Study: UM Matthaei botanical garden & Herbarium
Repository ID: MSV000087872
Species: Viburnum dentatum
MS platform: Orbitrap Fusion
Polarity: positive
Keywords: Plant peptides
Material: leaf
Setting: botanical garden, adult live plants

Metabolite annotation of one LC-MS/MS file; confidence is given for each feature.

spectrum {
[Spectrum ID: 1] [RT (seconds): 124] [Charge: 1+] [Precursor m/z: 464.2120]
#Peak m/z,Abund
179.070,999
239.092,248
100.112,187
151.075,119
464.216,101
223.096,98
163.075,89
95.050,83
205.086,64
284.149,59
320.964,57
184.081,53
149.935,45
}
Ion formula C20H34NO11+; adduct and structure open. Estimated probability 0.91.
Annotated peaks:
  95.050 = C6H7O+
  151.075 = C9H11O2+
  163.075 = C10H11O2+
  184.081 = C5H14NO6+
  205.086 = C12H13O3+
  223.096 = C12H15O4+
  239.092 = C12H15O5+
  284.149 = C14H22NO5+ loss of C6H12O6
  464.216 = C20H34NO11+ precursor

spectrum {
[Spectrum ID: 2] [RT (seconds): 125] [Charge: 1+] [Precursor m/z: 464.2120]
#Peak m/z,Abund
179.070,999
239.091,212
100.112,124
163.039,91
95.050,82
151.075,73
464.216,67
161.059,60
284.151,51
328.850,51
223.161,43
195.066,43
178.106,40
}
Ion formula C20H34NO11+; adduct and structure open. Estimated probability 0.91.
Annotated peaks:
  95.050 = C6H7O+
  151.075 = C9H11O2+
  163.039 = C9H7O3+
  195.066 = C10H11O4+
  239.091 = C12H15O5+
  464.216 = C20H34NO11+ precursor

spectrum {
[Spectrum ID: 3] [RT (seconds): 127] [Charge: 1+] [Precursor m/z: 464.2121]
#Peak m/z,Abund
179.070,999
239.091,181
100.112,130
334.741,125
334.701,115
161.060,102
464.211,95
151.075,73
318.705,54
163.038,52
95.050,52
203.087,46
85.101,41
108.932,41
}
Ion formula C20H34NO11+; adduct and structure open. Estimated probability 0.91.
Annotated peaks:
  85.101 = C6H13+
  95.050 = C6H7O+
  151.075 = C9H11O2+
  163.038 = C9H7O3+
  203.087 = C16H11+
  239.091 = C12H15O5+
  464.211 = C20H34NO11+ precursor

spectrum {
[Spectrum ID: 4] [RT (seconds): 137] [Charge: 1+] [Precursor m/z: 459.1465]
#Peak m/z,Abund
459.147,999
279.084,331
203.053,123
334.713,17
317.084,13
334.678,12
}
Ion formula C18H28NaO12+; adduct and structure open. Estimated probability 0.99.
Annotated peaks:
  203.053 = C6H12NaO6+
  279.084 = C12H16NaO6+ loss of C6H12O6
  459.147 = C18H28NaO12+ precursor
Structure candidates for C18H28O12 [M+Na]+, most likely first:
  COC(=O)C1=COC(OC2OC(CO)C(O)C(O)C2O)C2C1(O)CC(OC)C2(C)O 0.11
  COC1OC(OC2OC(CO)C(O)C(O)C2O)C2C(=C1OC(C)=O)CC(O)C2(C)O 0.04
  something else 0.85

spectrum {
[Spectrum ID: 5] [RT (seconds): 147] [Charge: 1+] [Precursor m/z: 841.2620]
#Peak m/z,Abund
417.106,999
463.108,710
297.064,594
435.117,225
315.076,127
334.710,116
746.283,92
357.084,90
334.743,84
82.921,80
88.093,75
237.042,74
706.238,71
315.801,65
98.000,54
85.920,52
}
No annotation.

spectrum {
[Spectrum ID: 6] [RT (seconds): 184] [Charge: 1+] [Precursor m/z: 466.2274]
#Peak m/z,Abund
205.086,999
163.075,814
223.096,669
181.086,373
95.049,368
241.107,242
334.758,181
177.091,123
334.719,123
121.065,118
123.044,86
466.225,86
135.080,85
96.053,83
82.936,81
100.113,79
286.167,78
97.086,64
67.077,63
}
Best ion formula, uncertain: C20H36NO11+. Estimated probability 0.54.
Annotated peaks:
  95.049 = C6H7O+
  121.065 = C8H9O+
  123.044 = C7H7O2+
  135.080 = C9H11O+
  163.075 = C10H11O2+
  177.091 = C11H13O2+
  181.086 = C10H13O3+
  205.086 = C12H13O3+
  223.096 = C12H15O4+
  241.107 = C12H17O5+
  466.225 = C20H36NO11+ precursor

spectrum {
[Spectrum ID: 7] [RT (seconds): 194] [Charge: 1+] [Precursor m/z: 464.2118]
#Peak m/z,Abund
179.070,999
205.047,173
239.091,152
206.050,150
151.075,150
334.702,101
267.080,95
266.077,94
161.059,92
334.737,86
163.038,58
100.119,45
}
Ion formula C20H34NO11+; adduct and structure open. Estimated probability 0.91.
Annotated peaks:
  151.075 = C9H11O2+
  163.038 = C9H7O3+
  239.091 = C12H15O5+

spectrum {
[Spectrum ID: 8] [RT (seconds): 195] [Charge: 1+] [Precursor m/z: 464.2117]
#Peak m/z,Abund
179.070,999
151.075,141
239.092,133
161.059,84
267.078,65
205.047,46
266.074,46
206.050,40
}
Ion formula C20H34NO11+; adduct and structure open. Estimated probability 0.91.
Annotated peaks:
  151.075 = C9H11O2+
  239.092 = C12H15O5+

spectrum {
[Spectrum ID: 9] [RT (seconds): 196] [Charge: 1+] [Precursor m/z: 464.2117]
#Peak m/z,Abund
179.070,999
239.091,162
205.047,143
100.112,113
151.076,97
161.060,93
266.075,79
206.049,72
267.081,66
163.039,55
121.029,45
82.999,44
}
Ion formula C20H34NO11+; adduct and structure open. Estimated probability 0.91.
Annotated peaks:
  121.029 = C7H5O2+
  151.076 = C9H11O2+
  163.039 = C9H7O3+
  239.091 = C12H15O5+

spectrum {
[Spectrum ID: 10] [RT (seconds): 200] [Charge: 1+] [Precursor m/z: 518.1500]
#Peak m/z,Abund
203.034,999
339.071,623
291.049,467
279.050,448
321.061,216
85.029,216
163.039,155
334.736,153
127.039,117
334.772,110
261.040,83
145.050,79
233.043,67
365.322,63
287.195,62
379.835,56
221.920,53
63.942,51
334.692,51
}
Likely formula C21H24O14 ([M+NH4]+, ion C21H28NO14+). Estimated probability 0.97.
Annotated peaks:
  85.029 = C4H5O2+
  127.039 = C6H7O3+
  145.050 = C6H9O4+
  163.039 = C9H7O3+
  203.034 = C11H7O4+
  261.040 = C13H9O6+
  279.050 = C13H11O7+
  321.061 = C15H13O8+ loss of C6H15NO6
  339.071 = C15H15O9+ loss of C6H13NO5

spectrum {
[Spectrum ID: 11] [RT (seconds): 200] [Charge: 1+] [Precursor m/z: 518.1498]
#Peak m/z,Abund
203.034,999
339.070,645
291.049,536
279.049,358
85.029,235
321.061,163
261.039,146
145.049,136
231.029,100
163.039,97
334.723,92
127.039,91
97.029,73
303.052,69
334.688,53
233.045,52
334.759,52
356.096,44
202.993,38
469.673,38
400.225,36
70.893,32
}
Likely formula C21H24O14 ([M+NH4]+, ion C21H28NO14+). Estimated probability 0.98.
Annotated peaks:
  85.029 = C4H5O2+
  97.029 = C5H5O2+
  127.039 = C6H7O3+
  145.049 = C6H9O4+
  163.039 = C9H7O3+
  203.034 = C11H7O4+
  231.029 = C12H7O5+
  233.045 = C12H9O5+
  261.039 = C13H9O6+
  279.049 = C13H11O7+
  291.049 = C14H11O7+
  321.061 = C15H13O8+ loss of C6H15NO6
  339.070 = C15H15O9+ loss of C6H13NO5

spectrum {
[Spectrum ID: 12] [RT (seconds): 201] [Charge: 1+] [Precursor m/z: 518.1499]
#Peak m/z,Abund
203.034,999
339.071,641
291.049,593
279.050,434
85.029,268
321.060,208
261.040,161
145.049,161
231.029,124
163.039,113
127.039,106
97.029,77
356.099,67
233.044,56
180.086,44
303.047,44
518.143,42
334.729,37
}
Likely formula C21H24O14 ([M+NH4]+, ion C21H28NO14+). Estimated probability 0.99.
Annotated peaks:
  85.029 = C4H5O2+
  97.029 = C5H5O2+
  127.039 = C6H7O3+
  145.049 = C6H9O4+
  163.039 = C9H7O3+
  180.086 = C6H14NO5+
  203.034 = C11H7O4+
  231.029 = C12H7O5+
  233.044 = C12H9O5+
  261.040 = C13H9O6+
  279.050 = C13H11O7+
  291.049 = C14H11O7+
  321.060 = C15H13O8+ loss of C6H15NO6
  339.071 = C15H15O9+ loss of C6H13NO5
  356.099 = C15H18NO9+ loss of C6H10O5

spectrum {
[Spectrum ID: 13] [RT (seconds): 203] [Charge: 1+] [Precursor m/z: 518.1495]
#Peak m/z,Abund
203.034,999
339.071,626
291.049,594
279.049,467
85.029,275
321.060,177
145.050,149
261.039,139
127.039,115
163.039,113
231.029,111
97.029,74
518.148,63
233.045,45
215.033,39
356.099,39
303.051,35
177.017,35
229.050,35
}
Likely formula C21H24O14 ([M+NH4]+, ion C21H28NO14+). Estimated probability 0.99.
Annotated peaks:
  85.029 = C4H5O2+
  97.029 = C5H5O2+
  127.039 = C6H7O3+
  145.050 = C6H9O4+
  163.039 = C9H7O3+
  203.034 = C11H7O4+
  231.029 = C12H7O5+
  233.045 = C12H9O5+
  261.039 = C13H9O6+
  279.049 = C13H11O7+
  291.049 = C14H11O7+
  321.060 = C15H13O8+ loss of C6H15NO6
  339.071 = C15H15O9+ loss of C6H13NO5
  518.148 = C21H28NO14+ precursor

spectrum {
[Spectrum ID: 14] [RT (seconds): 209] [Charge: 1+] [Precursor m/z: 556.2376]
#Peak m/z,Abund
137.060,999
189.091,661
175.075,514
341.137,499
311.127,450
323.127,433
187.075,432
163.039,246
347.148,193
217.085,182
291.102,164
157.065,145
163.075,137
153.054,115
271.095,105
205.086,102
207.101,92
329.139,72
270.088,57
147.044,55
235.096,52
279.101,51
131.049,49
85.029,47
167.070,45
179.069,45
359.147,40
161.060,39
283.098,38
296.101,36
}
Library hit: c1c(C2OCC(C(O)c3ccc(O)c(OC)c3)C2CO)ccc(OC2OC(CO)C(O)C(O)C2O)c1OC; C26H34O12; [M+NH4]+. No standard was run, so an isomer is possible.
Annotated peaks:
  137.060 = C8H9O2+
  153.054 = C8H9O3+
  157.065 = C11H9O+
  163.075 = C10H11O2+
  175.075 = C11H11O2+
  187.075 = C12H11O2+
  189.091 = C12H13O2+
  205.086 = C12H13O3+
  207.101 = C12H15O3+
  291.102 = C19H15O3+

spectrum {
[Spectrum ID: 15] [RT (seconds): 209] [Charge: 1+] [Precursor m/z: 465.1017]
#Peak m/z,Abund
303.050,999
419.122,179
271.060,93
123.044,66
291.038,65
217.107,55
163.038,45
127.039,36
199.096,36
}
Ion formula C21H21O12+; adduct and structure open. Class: Flavonoids. Estimated probability 1.00.
Annotated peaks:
  123.044 = C7H7O2+
  163.038 = C9H7O3+
  271.060 = C15H11O5+ loss of C6H10O7
  303.050 = C15H11O7+ loss of C6H10O5

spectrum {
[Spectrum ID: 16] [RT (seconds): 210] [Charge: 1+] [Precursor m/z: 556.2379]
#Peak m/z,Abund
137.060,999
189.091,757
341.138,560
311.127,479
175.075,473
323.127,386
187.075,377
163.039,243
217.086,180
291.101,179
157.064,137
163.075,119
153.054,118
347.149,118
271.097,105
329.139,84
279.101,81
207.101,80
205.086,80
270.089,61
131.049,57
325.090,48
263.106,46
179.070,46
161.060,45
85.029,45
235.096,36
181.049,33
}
[M+NH4]+ of C26H34O12; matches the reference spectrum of COc1cc(C(O)C2COC(c3ccc(OC4OC(CO)C(O)C(O)C4O)c(OC)c3)C2CO)ccc1O. A positional isomer or stereoisomer could give the same spectrum. Compound class: Lignans, neolignans and related compounds > Lignan glycosides.
Annotated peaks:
  137.060 = C8H9O2+
  153.054 = C8H9O3+
  157.064 = C11H9O+
  163.075 = C10H11O2+
  175.075 = C11H11O2+
  187.075 = C12H11O2+
  189.091 = C12H13O2+
  205.086 = C12H13O3+
  207.101 = C12H15O3+
  217.086 = C13H13O3+
  271.097 = C16H15O4+
  279.101 = C18H15O3+

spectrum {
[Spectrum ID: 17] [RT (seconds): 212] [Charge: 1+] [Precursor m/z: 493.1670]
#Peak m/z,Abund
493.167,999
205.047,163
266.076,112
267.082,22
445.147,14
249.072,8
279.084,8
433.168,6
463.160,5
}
Likely formula C22H30O11 ([M+Na]+, ion C22H30NaO11+). Estimated probability 0.98.
Annotated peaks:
  205.047 = C9H10NaO4+
  266.076 = C11H15NaO6+•
  279.084 = C12H16NaO6+
  445.147 = C21H26NaO9+ loss of CH4O2
  493.167 = C22H30NaO11+ precursor
Structure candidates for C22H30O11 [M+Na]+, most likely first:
  COc1cc(C(O)C(CO)Oc2c(OC)cc(C(O)C(O)CO)cc2OC)cc(OC)c1O (in silico) 0.18
  something else 0.82

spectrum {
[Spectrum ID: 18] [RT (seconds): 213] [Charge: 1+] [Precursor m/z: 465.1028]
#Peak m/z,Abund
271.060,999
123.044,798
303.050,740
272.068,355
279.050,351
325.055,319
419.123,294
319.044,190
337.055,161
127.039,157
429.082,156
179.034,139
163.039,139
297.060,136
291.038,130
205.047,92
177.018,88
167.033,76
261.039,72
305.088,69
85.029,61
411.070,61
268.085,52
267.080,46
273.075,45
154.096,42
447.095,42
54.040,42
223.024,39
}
Ion formula C21H21O12+; adduct and structure open. Estimated probability 1.00.
Annotated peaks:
  85.029 = C4H5O2+
  123.044 = C7H7O2+
  127.039 = C6H7O3+
  163.039 = C9H7O3+
  177.018 = C9H5O4+
  179.034 = C9H7O4+
  261.039 = C13H9O6+
  271.060 = C15H11O5+ loss of C6H10O7
  272.068 = C15H12O5+•
  279.050 = C13H11O7+ loss of C8H10O5
  297.060 = C13H13O8+ loss of C8H8O4
  303.050 = C15H11O7+ loss of C6H10O5
  325.055 = C14H13O9+ loss of C7H8O3
  337.055 = C15H13O9+ loss of C6H8O3
  429.082 = C21H17O10+ loss of 2 H2O
